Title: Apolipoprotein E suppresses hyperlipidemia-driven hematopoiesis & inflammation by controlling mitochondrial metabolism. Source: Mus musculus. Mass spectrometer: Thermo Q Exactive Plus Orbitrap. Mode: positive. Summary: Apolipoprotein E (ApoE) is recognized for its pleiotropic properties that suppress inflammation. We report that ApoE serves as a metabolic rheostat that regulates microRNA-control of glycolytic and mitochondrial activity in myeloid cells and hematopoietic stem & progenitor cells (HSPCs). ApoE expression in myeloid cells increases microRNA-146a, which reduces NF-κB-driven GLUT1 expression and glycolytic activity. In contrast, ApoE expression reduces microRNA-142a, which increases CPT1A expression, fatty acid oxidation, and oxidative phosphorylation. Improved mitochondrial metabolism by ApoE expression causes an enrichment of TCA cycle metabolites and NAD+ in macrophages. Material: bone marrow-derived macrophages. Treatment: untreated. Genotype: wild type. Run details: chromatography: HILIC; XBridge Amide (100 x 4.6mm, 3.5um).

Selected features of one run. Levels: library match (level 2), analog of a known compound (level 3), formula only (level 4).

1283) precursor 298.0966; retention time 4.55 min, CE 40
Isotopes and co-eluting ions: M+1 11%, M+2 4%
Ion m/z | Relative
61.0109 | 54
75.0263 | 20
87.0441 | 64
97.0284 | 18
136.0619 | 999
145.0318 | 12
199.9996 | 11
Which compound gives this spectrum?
C11H15N5O3S, seen as [M+H]+. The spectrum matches 5'-methylthioadenosine, CSCC1OC(n2cnc3c(N)ncnc32)C(O)C1O (MSI level 2).
Peaks: 61.0109 C2H5S+; 75.0263 C3H7S+; 97.0284 C5H5O2+; 136.0619 C5H6N5+ protonated adenine; 145.0318 C6H9O2S+

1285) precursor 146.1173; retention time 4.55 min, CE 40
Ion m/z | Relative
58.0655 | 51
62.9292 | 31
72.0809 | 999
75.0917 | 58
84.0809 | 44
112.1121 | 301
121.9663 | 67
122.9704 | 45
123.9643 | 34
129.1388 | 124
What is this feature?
Ion formula C7H16NO2+; adduct and structure open. (p = 1.00).
Peaks: 58.0655 C3H8N+; 72.0809 C4H10N+; 84.0809 C5H10N+

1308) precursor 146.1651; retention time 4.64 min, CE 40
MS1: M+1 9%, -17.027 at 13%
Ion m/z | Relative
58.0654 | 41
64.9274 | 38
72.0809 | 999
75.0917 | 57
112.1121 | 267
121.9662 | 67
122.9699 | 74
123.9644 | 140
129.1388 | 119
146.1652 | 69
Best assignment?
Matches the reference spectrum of spermidine. Formula C7H19N3, ion [M+H]+, structure NCCCCNCCCN.
Peaks: 58.0654 C3H8N+; 72.0809 C4H10N+ (*CCCCN); 75.0917 C3H11N2+; 129.1388 C7H17N2+; 146.1652 C7H20N3+ (precursor)

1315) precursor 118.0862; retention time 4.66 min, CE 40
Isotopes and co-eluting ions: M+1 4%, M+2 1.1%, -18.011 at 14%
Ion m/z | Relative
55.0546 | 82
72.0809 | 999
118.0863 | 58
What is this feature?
Ion formula C5H12NO2+; adduct and structure open. (p = 1.00).
Peaks: 55.0546 C4H7+; 72.0809 C4H10N+; 118.0863 C5H12NO2+ (precursor)

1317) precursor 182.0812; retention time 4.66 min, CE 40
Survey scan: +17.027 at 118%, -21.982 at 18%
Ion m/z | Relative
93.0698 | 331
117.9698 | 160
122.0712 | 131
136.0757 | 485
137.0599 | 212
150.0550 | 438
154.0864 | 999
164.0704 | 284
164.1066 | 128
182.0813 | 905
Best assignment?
Ion formula C9H12NO3+; adduct and structure open. (p = 1.00).
Peaks: 93.0698 C7H9+; 136.0757 C8H10NO+; 137.0599 C8H9O2+; 150.0550 C8H8NO2+; 154.0864 C8H12NO2+; 164.0704 C9H10NO2+; 182.0813 C9H12NO3+ (precursor)

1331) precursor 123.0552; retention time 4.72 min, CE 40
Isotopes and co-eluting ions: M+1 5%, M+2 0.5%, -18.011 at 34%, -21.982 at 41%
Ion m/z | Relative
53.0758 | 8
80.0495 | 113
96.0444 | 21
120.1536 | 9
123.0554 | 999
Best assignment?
Ion C6H7N2O+, likely [M+H]+ of C6H6N2O; structure open. (p = 0.97).
Peaks: 80.0495 C5H6N+; 96.0444 C5H6NO+; 123.0554 C6H7N2O+ (precursor)
Structure candidates for C6H6N2O [M+H]+, most likely first: Nicotinamide, NC(=O)c1cccnc1: 0.30; Isonicotinamide, NC(=O)c1ccncc1: 0.30; something else: 0.40

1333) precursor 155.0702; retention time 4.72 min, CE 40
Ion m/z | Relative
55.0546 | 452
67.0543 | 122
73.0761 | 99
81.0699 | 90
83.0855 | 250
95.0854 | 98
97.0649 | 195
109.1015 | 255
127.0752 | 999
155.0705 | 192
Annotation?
Ion formula C8H11O3+; adduct and structure open. (p = 0.95).
Peaks: 55.0546 C4H7+; 67.0543 C5H7+; 81.0699 C6H9+; 83.0855 C6H11+; 97.0649 C6H9O+; 127.0752 C7H11O2+; 155.0705 C8H11O3+ (precursor)

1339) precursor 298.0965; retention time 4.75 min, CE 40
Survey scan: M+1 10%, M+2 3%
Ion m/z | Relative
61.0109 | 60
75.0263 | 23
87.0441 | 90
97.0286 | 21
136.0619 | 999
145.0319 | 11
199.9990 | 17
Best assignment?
[M+H]+, C11H15N5O3S, CSCC1OC(n2cnc3c(N)ncnc32)C(O)C1O, 5'-methylthioadenosine [level 2].
Peaks: 61.0109 C2H5S+; 75.0263 C3H7S+; 97.0286 C5H5O2+; 136.0619 C5H6N5+ protonated adenine; 145.0319 C6H9O2S+

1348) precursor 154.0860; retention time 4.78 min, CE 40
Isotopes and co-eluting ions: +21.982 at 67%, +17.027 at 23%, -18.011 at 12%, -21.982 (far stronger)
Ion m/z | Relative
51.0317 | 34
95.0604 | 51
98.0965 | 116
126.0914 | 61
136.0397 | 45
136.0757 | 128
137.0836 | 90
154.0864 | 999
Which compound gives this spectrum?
Ion formula C8H12NO2+; adduct and structure open. (p = 0.94).
Peaks: 98.0965 C6H12N+; 126.0914 C7H12NO+; 136.0757 C8H10NO+; 137.0836 C8H11NO+•; 154.0864 C8H12NO2+ (precursor)
Structure candidates for C8H11NO2 [M+H]+, most likely first: 4-amino-1-methyl-8-oxabicyclo[3.2.1]oct-3-en-2-one, CC12CCC(O1)C(N)=CC2=O: 0.17; 4-Deoxypyridoxine, Cc1ncc(CO)c(C)c1O: 0.08; C=C1C(=O)N2CCCC2C1O: 0.07; something else: 0.68

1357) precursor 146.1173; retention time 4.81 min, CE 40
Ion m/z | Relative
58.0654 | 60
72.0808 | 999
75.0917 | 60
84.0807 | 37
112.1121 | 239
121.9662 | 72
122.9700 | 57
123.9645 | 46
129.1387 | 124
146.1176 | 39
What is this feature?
Ion formula C7H16NO2+; adduct and structure open. Likely class: Carboxylic acids and derivatives. (p = 1.00).
Peaks: 58.0654 C3H8N+; 72.0808 C4H10N+; 146.1176 C7H16NO2+ (precursor)

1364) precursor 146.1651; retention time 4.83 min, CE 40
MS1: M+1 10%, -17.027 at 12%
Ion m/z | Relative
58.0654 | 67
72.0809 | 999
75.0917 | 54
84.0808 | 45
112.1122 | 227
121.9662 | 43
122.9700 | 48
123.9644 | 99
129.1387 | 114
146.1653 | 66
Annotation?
C7H19N3, seen as [M+H]+. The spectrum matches spermidine, NCCCCNCCCN (MSI level 2).
Peaks: 58.0654 C3H8N+; 72.0809 C4H10N+ (*CCCCN); 75.0917 C3H11N2+; 129.1387 C7H17N2+; 146.1653 C7H20N3+ (precursor)

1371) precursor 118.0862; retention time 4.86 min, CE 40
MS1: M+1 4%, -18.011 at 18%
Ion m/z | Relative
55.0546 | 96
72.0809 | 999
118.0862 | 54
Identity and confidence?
Ion formula C5H12NO2+; adduct and structure open. (p = 1.00).
Peaks: 55.0546 C4H7+; 72.0809 C4H10N+; 118.0862 C5H12NO2+ (precursor)

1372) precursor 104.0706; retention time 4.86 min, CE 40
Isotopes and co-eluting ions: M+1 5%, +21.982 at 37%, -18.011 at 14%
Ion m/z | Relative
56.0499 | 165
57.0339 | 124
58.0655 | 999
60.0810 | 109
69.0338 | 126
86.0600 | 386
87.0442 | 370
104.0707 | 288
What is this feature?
Ion C4H10NO2+, likely [M+H]+ of C4H9NO2; structure open. (p = 0.90).
Peaks: 56.0499 C3H6N+; 57.0339 C3H5O+; 58.0655 C3H8N+; 60.0810 C3H10N+; 69.0338 C4H5O+; 86.0600 C4H8NO+; 87.0442 C4H7O2+; 104.0707 C4H10NO2+ (precursor)

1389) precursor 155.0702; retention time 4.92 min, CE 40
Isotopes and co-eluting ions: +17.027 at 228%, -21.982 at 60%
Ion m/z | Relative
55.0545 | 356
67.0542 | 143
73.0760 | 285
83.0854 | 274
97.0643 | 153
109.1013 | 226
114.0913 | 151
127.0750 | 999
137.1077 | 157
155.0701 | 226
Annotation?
Ion formula C8H11O3+; adduct and structure open. (p = 0.95).
Peaks: 55.0545 C4H7+; 67.0542 C5H7+; 83.0854 C6H11+; 97.0643 C6H9O+; 127.0750 C7H11O2+; 155.0701 C8H11O3+ (precursor)

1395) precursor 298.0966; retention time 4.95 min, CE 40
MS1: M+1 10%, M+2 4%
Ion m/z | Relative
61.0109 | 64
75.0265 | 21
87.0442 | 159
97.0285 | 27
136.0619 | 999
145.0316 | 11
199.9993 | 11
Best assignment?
5'-methylthioadenosine, C11H15N5O3S, [M+H]+, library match (level 2). SMILES CSCC1OC(n2cnc3c(N)ncnc32)C(O)C1O.
Peaks: 61.0109 C2H5S+; 75.0265 C3H7S+; 97.0285 C5H5O2+; 136.0619 C5H6N5+ protonated adenine; 145.0316 C6H9O2S+

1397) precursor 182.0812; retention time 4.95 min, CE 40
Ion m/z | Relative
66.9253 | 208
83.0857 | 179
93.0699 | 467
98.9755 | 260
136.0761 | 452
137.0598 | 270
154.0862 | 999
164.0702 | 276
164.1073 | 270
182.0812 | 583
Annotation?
Ion formula C9H12NO3+; adduct and structure open. (p = 0.99).
Peaks: 83.0857 C6H11+; 93.0699 C7H9+; 136.0761 C8H10NO+; 137.0598 C8H9O2+; 154.0862 C8H12NO2+; 164.0702 C9H10NO2+; 182.0812 C9H12NO3+ (precursor)

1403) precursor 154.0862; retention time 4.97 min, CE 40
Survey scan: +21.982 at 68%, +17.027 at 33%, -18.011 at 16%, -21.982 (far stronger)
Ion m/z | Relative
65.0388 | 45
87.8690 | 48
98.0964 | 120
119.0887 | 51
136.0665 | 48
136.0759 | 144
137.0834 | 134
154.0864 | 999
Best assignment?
Ion formula C8H12NO2+; adduct and structure open. (p = 0.99).
Peaks: 65.0388 C5H5+; 98.0964 C6H12N+; 136.0759 C8H10NO+; 137.0834 C8H11NO+•; 154.0864 C8H12NO2+ (precursor)

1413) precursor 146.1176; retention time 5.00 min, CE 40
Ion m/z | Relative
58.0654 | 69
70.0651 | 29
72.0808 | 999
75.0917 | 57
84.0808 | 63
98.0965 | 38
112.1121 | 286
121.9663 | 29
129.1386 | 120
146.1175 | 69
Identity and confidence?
Ion formula C7H16NO2+; adduct and structure open. (p = 1.00).
Peaks: 58.0654 C3H8N+; 72.0808 C4H10N+; 84.0808 C5H10N+; 146.1175 C7H16NO2+ (precursor)

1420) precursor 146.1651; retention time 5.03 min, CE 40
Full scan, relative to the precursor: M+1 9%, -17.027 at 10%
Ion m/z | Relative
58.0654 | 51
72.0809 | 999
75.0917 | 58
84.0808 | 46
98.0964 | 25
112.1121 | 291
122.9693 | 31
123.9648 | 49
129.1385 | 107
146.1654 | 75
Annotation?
Putatively spermidine (C7H19N3, [M+H]+): C(CCCN)NCCCN.
Peaks: 58.0654 C3H8N+; 72.0809 C4H10N+ (*CCCCN); 75.0917 C3H11N2+; 129.1385 C7H17N2+; 146.1654 C7H20N3+ (precursor)

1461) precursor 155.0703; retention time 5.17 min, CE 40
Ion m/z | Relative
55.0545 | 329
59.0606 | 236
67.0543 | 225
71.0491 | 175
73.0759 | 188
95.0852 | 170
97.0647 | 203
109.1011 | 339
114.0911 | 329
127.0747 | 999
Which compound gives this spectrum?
Ion formula C8H11O3+; adduct and structure open. (p = 0.95).
Peaks: 55.0545 C4H7+; 67.0543 C5H7+; 71.0491 C4H7O+; 97.0647 C6H9O+; 127.0747 C7H11O2+

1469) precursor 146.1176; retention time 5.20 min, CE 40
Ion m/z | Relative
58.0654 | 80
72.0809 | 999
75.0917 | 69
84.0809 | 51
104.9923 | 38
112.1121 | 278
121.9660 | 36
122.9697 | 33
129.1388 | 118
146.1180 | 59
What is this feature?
Ion formula C7H16NO2+; adduct and structure open. (p = 1.00).
Peaks: 58.0654 C3H8N+; 72.0809 C4H10N+; 84.0809 C5H10N+; 146.1180 C7H16NO2+ (precursor)

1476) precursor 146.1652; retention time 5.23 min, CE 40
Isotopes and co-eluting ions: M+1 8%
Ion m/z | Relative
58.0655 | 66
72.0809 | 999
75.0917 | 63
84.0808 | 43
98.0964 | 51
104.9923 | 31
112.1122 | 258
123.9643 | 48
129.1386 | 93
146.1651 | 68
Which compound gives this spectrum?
Neutral formula C7H19N3 ([M+H]+); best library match spermidine, SMILES NCCCCNCCCN.
Peaks: 58.0655 C3H8N+; 72.0809 C4H10N+ (*CCCCN); 75.0917 C3H11N2+; 129.1386 C7H17N2+; 146.1651 C7H20N3+ (precursor)

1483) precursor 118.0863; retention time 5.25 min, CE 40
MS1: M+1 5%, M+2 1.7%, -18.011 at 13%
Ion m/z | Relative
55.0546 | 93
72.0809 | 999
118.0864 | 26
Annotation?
Ion formula C5H12NO2+; adduct and structure open. (p = 1.00).
Peaks: 55.0546 C4H7+; 72.0809 C4H10N+; 118.0864 C5H12NO2+ (precursor)

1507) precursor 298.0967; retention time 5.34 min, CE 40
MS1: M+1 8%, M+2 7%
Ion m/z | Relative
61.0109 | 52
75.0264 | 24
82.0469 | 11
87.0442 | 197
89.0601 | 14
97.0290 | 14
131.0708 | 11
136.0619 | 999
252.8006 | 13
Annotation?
Best structure, with high confidence: 5'-methylthioadenosine, CSCC1OC(n2cnc3c(N)ncnc32)C(O)C1O (C11H15N5O3S, [M+H]+). (p = 0.94).
Peaks: 61.0109 C2H5S+; 87.0442 C4H7O2+; 136.0619 C5H6N5+ protonated adenine
Structure candidates for C11H15N5O3S [M+H]+, most likely first: 5'-methylthioadenosine, CSCC1OC(n2cnc3c(N)ncnc32)C(O)C1O: 0.94; something else: 0.06

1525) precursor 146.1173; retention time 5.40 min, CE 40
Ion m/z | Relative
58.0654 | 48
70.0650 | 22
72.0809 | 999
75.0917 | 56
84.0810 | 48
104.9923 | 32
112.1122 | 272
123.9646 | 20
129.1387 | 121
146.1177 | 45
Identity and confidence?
Ion formula C7H16NO2+; adduct and structure open. Likely class: Carboxylic acids and derivatives. (p = 1.00).
Peaks: 58.0654 C3H8N+; 72.0809 C4H10N+; 84.0810 C5H10N+; 146.1177 C7H16NO2+ (precursor)

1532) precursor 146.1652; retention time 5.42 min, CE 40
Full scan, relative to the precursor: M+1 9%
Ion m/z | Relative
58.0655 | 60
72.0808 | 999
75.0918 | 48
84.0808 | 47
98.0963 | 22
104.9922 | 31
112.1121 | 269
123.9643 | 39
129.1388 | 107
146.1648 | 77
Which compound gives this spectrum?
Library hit: spermidine; C7H19N3; [M+H]+; NCCCCNCCCN.
Peaks: 58.0655 C3H8N+; 72.0808 C4H10N+ (*CCCCN); 75.0918 C3H11N2+; 129.1388 C7H17N2+; 146.1648 C7H20N3+ (precursor)

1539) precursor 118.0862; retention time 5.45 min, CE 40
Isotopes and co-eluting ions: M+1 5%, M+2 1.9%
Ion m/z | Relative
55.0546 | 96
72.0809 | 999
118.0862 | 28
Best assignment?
Ion formula C5H12NO2+; adduct and structure open. Likely class: Carboxylic acids and derivatives. (p = 1.00).
Peaks: 55.0546 C4H7+; 72.0809 C4H10N+; 118.0862 C5H12NO2+ (precursor)

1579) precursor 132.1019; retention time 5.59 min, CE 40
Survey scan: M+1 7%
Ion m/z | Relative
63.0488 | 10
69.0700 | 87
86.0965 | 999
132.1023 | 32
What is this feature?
Ion formula C6H14NO2+; adduct and structure open. (p = 1.00).
Peaks: 69.0700 C5H9+; 86.0965 C5H12N+; 132.1023 C6H14NO2+ (precursor)
Structure candidates for C6H13NO2 [M+H]+, most likely first: Leucine, CC(C)CC(N)C(=O)O: 0.14; Isoleucine, CCC(C)C(N)C(=O)O: 0.09; Norleucine, CCCCC(N)C(=O)O: 0.04; something else: 0.73

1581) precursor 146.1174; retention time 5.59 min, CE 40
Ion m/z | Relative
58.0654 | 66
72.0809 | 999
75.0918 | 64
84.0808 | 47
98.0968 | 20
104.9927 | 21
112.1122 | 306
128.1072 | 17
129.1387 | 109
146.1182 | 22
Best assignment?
Ion formula C7H16NO2+; adduct and structure open. (p = 1.00).
Peaks: 58.0654 C3H8N+; 72.0809 C4H10N+; 84.0808 C5H10N+; 146.1182 C7H16NO2+ (precursor)

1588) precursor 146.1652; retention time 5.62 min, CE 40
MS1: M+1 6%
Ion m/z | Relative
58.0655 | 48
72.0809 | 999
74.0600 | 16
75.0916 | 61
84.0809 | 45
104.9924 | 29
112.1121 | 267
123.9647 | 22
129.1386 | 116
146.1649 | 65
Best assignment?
Neutral formula C7H19N3 ([M+H]+); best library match spermidine, SMILES NCCCCNCCCN.
Peaks: 58.0655 C3H8N+; 72.0809 C4H10N+ (*CCCCN); 75.0916 C3H11N2+; 129.1386 C7H17N2+; 146.1649 C7H20N3+ (precursor)

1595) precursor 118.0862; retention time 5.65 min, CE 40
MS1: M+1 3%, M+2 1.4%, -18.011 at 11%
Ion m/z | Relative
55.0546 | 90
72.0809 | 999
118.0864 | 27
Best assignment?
Ion formula C5H12NO2+; adduct and structure open. (p = 1.00).
Peaks: 55.0546 C4H7+; 72.0809 C4H10N+; 118.0864 C5H12NO2+ (precursor)

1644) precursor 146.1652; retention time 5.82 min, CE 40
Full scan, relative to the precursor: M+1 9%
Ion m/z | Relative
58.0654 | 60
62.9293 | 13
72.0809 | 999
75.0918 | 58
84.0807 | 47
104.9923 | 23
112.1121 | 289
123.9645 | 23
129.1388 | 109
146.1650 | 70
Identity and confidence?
[M+H]+, C7H19N3, NCCCCNCCCN, spermidine [level 2].
Peaks: 58.0654 C3H8N+; 72.0809 C4H10N+ (*CCCCN); 75.0918 C3H11N2+; 129.1388 C7H17N2+; 146.1650 C7H20N3+ (precursor)

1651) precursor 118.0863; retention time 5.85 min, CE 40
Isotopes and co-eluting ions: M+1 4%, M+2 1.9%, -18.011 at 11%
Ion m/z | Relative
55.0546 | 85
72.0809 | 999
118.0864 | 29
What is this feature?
Ion formula C5H12NO2+; adduct and structure open. Likely class: Carboxylic acids and derivatives. (p = 1.00).
Peaks: 55.0546 C4H7+; 72.0809 C4H10N+; 118.0864 C5H12NO2+ (precursor)

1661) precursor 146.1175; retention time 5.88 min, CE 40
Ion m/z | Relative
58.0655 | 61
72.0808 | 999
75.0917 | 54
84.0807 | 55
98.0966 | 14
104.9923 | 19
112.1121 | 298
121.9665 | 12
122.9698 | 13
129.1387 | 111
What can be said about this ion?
Ion formula C7H16NO2+; adduct and structure open. (p = 1.00).
Peaks: 58.0655 C3H8N+; 72.0808 C4H10N+; 84.0807 C5H10N+

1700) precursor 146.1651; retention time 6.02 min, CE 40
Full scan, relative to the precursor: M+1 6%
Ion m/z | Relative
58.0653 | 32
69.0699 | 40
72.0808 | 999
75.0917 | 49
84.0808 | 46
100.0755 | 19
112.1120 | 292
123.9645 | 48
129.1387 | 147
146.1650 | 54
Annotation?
Putatively spermidine (C7H19N3, [M+H]+): NCCCCNCCCN.
Peaks: 58.0653 C3H8N+; 72.0808 C4H10N+ (*CCCCN); 75.0917 C3H11N2+; 129.1387 C7H17N2+; 146.1650 C7H20N3+ (precursor)

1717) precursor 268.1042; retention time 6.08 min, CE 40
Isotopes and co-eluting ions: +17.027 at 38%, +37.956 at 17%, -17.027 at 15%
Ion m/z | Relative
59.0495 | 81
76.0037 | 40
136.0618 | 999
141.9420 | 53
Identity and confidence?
Ion formula C10H14N5O4+; adduct and structure open. (p = 1.00).
Peaks: 59.0495 C3H7O+; 136.0618 C5H6N5+
Structure candidates for C10H13N5O4 [M+H]+, most likely first: Adenosine, Nc1ncnc2c1ncn2C1OC(CO)C(O)C1O: 0.27; 2-(hydroxymethyl)-5-(2-imino-1H-purin-9-yl)oxolane-3,4-diol, N=c1nc2c(c[nH]1)ncn2C1OC(CO)C(O)C1O: 0.04; something else: 0.69

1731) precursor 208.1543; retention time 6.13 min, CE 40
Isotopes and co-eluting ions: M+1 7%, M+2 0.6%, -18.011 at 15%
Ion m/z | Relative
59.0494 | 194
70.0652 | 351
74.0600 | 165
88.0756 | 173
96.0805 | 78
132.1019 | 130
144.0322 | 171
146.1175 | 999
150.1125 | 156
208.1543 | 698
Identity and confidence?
Ion formula C9H22NO4+; adduct and structure open. (p = 1.00).
Peaks: 59.0494 C3H7O+; 70.0652 C4H8N+; 74.0600 C3H8NO+; 88.0756 C4H10NO+; 96.0805 C6H10N+; 132.1019 C6H14NO2+; 146.1175 C7H16NO2+; 150.1125 C6H16NO3+; 208.1543 C9H22NO4+ (precursor)
Structure candidates for C9H22NO4 [M]+, most likely first: tris(2-hydroxyethyl)-(2-hydroxypropyl)azanium, CC(O)C[N+](CCO)(CCO)CCO: 0.19; something else: 0.81

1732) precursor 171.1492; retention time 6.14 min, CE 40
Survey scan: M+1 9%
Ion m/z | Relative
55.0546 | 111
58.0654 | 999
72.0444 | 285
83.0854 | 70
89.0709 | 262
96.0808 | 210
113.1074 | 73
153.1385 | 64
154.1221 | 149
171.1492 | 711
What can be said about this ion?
Ion C9H19N2O+, likely [M+H]+ of C9H18N2O; structure open. (p = 0.84).
Peaks: 55.0546 C4H7+; 58.0654 C3H8N+; 72.0444 C3H6NO+; 83.0854 C6H11+; 89.0709 C3H9N2O+; 96.0808 C6H10N+; 113.1074 C6H13N2+; 153.1385 C9H17N2+; 154.1221 C9H16NO+; 171.1492 C9H19N2O+ (precursor)
Structure candidates for C9H18N2O [M+H]+, most likely first: CC1(C)CC(=NO)CC(C)(C)N1: 0.10; something else: 0.90
